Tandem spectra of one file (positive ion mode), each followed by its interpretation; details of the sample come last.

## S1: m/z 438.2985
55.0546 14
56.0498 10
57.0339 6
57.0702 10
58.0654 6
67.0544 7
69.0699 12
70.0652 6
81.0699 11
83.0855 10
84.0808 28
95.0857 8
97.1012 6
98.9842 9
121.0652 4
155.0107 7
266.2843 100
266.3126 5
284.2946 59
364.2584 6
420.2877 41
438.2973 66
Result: Tentative: LPE O-16:1 (C21H44NO6P, [M+H]+). RT = 455 s.
Assigned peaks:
- 81.0699 C6H9+
- 83.0855 C6H11+
- 84.0808 C5H10N+
- 95.0857 C7H11+
- 97.1012 C7H13+
- 98.9842 H4O4P+
- 155.0107 C3H8O5P+
- 266.2843 C18H36N+
- 284.2946 C18H38NO+
- 420.2877 C21H43NO5P+ loss of H2O
- 438.2973 C21H45NO6P+ (precursor)

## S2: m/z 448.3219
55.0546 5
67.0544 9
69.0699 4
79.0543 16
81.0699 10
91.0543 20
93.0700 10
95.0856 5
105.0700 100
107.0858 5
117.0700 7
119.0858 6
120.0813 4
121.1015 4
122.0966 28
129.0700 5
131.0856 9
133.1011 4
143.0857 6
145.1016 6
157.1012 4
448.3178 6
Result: The ion is C30H42NO2+. Likely class: Fatty Acyls. Estimated probability 0.95. RT = 455 s.
Assigned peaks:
- 55.0546 C4H7+
- 67.0544 C5H7+
- 79.0543 C6H7+
- 81.0699 C6H9+
- 91.0543 C7H7+
- 93.0700 C7H9+
- 95.0856 C7H11+
- 105.0700 C8H9+
- 107.0858 C8H11+
- 117.0700 C9H9+
- 119.0858 C9H11+
- 120.0813 C8H10N+
- 121.1015 C9H13+
- 122.0966 C8H12N+
- 129.0700 C10H9+
- 131.0856 C10H11+
- 133.1011 C10H13+
- 143.0857 C11H11+
- 145.1016 C11H13+
- 448.3178 C30H42NO2+ (precursor)

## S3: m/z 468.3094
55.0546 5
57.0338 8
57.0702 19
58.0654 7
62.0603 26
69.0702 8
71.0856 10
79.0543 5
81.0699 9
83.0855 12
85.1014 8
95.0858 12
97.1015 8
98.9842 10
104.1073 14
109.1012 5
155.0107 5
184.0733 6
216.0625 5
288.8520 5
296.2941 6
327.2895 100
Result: The ion is C22H47NO7P+. Likely class: Glycerophospholipids. Estimated probability 1.00. RT = 458 s.
Assigned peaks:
- 55.0546 C4H7+
- 57.0338 C3H5O+
- 57.0702 C4H9+
- 58.0654 C3H8N+
- 62.0603 C2H8NO+
- 69.0702 C5H9+
- 71.0856 C5H11+
- 79.0543 C6H7+
- 81.0699 C6H9+
- 83.0855 C6H11+
- 85.1014 C6H13+
- 95.0858 C7H11+
- 97.1015 C7H13+
- 98.9842 H4O4P+
- 104.1073 C5H14NO+
- 109.1012 C8H13+
- 155.0107 C3H8O5P+
- 184.0733 C5H15NO4P+
- 216.0625 C5H15NO6P+
- 296.2941 C19H38NO+
- 327.2895 C20H39O3+

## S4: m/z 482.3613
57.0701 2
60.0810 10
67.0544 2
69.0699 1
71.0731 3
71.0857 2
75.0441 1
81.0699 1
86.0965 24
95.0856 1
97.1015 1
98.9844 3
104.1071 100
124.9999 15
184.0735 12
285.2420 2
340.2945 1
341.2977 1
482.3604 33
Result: C24H52NO6P, seen as [M+H]+: LPC O-16:0. RT = 457 s.
Assigned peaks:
- 57.0701 C4H9+
- 60.0810 C3H10N+
- 71.0857 C5H11+
- 75.0441 C3H7O2+
- 86.0965 C5H12N+
- 104.1071 C5H14NO+
- 124.9999 C2H6O4P+
- 184.0735 C5H15NO4P+
- 482.3604 C24H53NO6P+ (precursor)

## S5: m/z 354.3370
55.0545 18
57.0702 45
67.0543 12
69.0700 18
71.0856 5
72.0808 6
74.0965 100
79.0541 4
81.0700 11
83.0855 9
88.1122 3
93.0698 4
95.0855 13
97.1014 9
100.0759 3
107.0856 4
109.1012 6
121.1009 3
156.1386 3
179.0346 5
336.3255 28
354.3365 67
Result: C22H44NO2+; most likely C22H43NO2 as [M+H]+. No structure assigned. Estimated probability 0.78. RT = 455 s.
Assigned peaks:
- 55.0545 C4H7+
- 57.0702 C4H9+
- 67.0543 C5H7+
- 69.0700 C5H9+
- 71.0856 C5H11+
- 72.0808 C4H10N+
- 74.0965 C4H12N+
- 79.0541 C6H7+
- 81.0700 C6H9+
- 83.0855 C6H11+
- 95.0855 C7H11+
- 97.1014 C7H13+
- 109.1012 C8H13+
- 336.3255 C22H42NO+ loss of H2O
- 354.3365 C22H44NO2+ (precursor)

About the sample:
Species: Mus musculus
Instrument: Q Exactive
This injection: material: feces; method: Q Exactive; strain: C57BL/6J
Project: Hyperglycemic Gut Antibiotic Resilience
